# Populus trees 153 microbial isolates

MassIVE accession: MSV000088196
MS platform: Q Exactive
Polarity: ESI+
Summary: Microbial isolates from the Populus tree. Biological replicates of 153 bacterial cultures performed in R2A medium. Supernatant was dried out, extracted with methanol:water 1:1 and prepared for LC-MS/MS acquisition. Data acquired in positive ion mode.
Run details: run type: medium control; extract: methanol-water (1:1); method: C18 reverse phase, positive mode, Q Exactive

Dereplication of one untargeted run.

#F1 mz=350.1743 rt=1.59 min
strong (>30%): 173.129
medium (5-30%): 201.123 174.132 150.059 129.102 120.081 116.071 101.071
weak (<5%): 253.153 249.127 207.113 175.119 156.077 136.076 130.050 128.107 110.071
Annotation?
C14H28N3O5S+; most likely C14H27N3O5S as [M+H]+. No structure assigned. Likely class: Carboxylic acids and derivatives.
Peak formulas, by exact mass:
  101.071 = C4H9N2O+
  110.071 = C5H8N3+
  116.071 = C5H10NO2+
  150.059 = C5H12NO2S+
  173.129 = C8H17N2O2+ loss of C6H11NO3S
  201.123 = C9H17N2O3+ loss of C5H11NO2S

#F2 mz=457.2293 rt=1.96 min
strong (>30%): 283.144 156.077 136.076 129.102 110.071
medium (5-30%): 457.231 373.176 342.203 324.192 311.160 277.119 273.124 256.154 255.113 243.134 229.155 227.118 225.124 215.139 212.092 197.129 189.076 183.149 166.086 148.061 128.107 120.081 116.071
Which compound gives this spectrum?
Composition C20H33N4O8+; not identified further. Another ion of the same compound would help confirm this.
Peak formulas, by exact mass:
  110.071 = C5H8N3+
  116.071 = C5H10NO2+
  128.107 = C7H14NO+
  148.061 = C5H10NO4+
  156.077 = C6H10N3O2+
  166.086 = C9H12NO2+
  183.149 = C10H19N2O+
  189.076 = C8H13O5+
  197.129 = C10H17N2O2+
  212.092 = C10H14NO4+
  215.139 = C10H19N2O3+
  225.124 = C11H17N2O3+
  227.118 = C14H15N2O+
  229.155 = C11H21N2O3+
  243.134 = C11H19N2O4+
  256.154 = C13H22NO4+
  277.119 = C14H17N2O4+ loss of C6H16N2O4
  283.144 = C17H19N2O2+ loss of C3H14N2O6
  311.160 = C15H23N2O5+ loss of C5H10N2O3
  324.192 = C16H26N3O4+ loss of C4H7NO4
  342.203 = C16H28N3O5+ loss of C4H5NO3
  457.231 = C20H33N4O8+ (precursor)

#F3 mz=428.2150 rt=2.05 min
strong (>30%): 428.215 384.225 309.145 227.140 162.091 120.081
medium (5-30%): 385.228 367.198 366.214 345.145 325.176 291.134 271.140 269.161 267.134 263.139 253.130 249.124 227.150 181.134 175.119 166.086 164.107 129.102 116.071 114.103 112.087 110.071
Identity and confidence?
Composition C21H31N3NaO5+; not identified further. Another ion of the same compound would help confirm this.
Peak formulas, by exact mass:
  110.071 = C5H8N3+
  112.087 = C5H10N3+
  114.103 = C5H12N3+
  116.071 = C5H10NO2+
  162.091 = C10H12NO+
  164.107 = C10H14NO+
  166.086 = C9H12NO2+
  181.134 = C10H17N2O+
  227.140 = C11H19N2O3+
  249.124 = C13H17N2O3+ loss of C8H14NNaO2
  263.139 = C14H19N2O3+ loss of C7H12NNaO2
  267.134 = C13H19N2O4+ loss of C8H12NNaO
  291.134 = C15H19N2O4+ loss of C6H12NNaO
  309.145 = C15H21N2O5+ loss of C6H10NNa
  325.176 = C16H25N2O5+ loss of C5H6NNa
  345.145 = C18H21N2O5+ loss of C3H10NNa
  366.214 = C20H29N3NaO2+ loss of CH2O3
  384.225 = C20H31N3NaO3+ loss of CO2
  428.215 = C21H31N3NaO5+ (precursor)

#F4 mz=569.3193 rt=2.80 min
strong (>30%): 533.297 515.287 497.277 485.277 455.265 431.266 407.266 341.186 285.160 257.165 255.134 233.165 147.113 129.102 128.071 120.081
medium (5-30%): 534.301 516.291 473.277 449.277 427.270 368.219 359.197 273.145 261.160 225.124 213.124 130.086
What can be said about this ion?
C27H45N4O9+; most likely C27H44N4O9 as [M+H]+. No structure assigned.
Peak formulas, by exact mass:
  128.071 = C6H10NO2+
  130.086 = C6H12NO2+
  147.113 = C6H15N2O2+
  213.124 = C10H17N2O3+
  225.124 = C11H17N2O3+
  233.165 = C14H21N2O+
  255.134 = C12H19N2O4+
  257.165 = C16H21N2O+
  261.160 = C15H21N2O2+
  273.145 = C12H21N2O5+
  285.160 = C17H21N2O2+
  359.197 = C20H27N2O4+
  368.219 = C18H30N3O5+
  407.266 = C21H35N4O4+ loss of C6H10O5
  515.287 = C27H39N4O6+ loss of 3 H2O
  533.297 = C27H41N4O7+ loss of 2 H2O

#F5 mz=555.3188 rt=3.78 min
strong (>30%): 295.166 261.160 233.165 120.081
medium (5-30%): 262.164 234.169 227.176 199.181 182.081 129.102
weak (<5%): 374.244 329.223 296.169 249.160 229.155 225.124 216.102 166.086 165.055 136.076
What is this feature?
Composition C30H43N4O6+; not identified further.
Peak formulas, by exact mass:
  182.081 = C9H12NO3+
  199.181 = C11H23N2O+
  227.176 = C12H23N2O2+
  233.165 = C14H21N2O+
  261.160 = C15H21N2O2+
  295.166 = C15H23N2O4+

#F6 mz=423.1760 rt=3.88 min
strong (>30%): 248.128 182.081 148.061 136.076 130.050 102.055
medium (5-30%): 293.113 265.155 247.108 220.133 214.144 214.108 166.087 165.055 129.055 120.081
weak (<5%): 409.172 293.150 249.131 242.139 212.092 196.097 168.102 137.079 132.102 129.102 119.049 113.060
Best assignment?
C20H27N2O8+; most likely C20H26N2O8 as [M+H]+. No structure assigned.
Peak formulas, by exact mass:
  102.055 = C4H8NO2+
  129.055 = C6H9O3+
  130.050 = C5H8NO3+
  148.061 = C5H10NO4+
  165.055 = C9H9O3+
  166.087 = C9H12NO2+
  182.081 = C9H12NO3+
  212.092 = C10H14NO4+
  214.108 = C10H16NO4+
  214.144 = C11H20NO3+
  220.133 = C13H18NO2+
  247.108 = C13H15N2O3+ loss of C7H12O5
  248.128 = C14H18NO3+ loss of C6H9NO5
  265.155 = C14H21N2O3+ loss of C6H6O5
  293.113 = C14H17N2O5+ loss of C6H10O3

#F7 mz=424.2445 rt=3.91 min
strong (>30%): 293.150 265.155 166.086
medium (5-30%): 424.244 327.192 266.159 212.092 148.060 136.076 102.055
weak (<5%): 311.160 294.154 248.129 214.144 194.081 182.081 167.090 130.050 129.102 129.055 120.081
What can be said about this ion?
C21H34N3O6+; most likely C21H33N3O6 as [M+H]+. No structure assigned.
Peak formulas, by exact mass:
  102.055 = C4H8NO2+
  148.060 = C5H10NO4+
  166.086 = C9H12NO2+
  212.092 = C10H14NO4+
  265.155 = C14H21N2O3+ loss of C7H13NO3
  293.150 = C15H21N2O4+ loss of C6H13NO2
  327.192 = C16H27N2O5+ loss of C5H7NO
  424.244 = C21H34N3O6+ (precursor)

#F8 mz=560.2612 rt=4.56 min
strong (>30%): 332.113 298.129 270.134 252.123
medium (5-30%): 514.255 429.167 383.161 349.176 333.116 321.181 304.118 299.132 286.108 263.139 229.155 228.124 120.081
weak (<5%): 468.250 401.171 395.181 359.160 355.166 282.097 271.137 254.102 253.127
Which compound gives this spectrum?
C28H38N3O9+; most likely C28H37N3O9 as [M+H]+. No structure assigned. Likely class: Carboxylic acids and derivatives.
Peak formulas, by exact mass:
  228.124 = C11H18NO4+
  229.155 = C11H21N2O3+
  252.123 = C13H18NO4+
  263.139 = C14H19N2O3+
  270.134 = C13H20NO5+
  286.108 = C16H16NO4+
  298.129 = C14H20NO6+
  304.118 = C16H18NO5+
  321.181 = C17H25N2O4+
  332.113 = C17H18NO6+
  349.176 = C18H25N2O5+
  383.161 = C21H23N2O5+ loss of C7H15NO4
  395.181 = C19H27N2O7+ loss of C9H11NO2
  429.167 = C22H25N2O7+ loss of C6H13NO2
  514.255 = C27H36N3O7+ loss of CH2O2
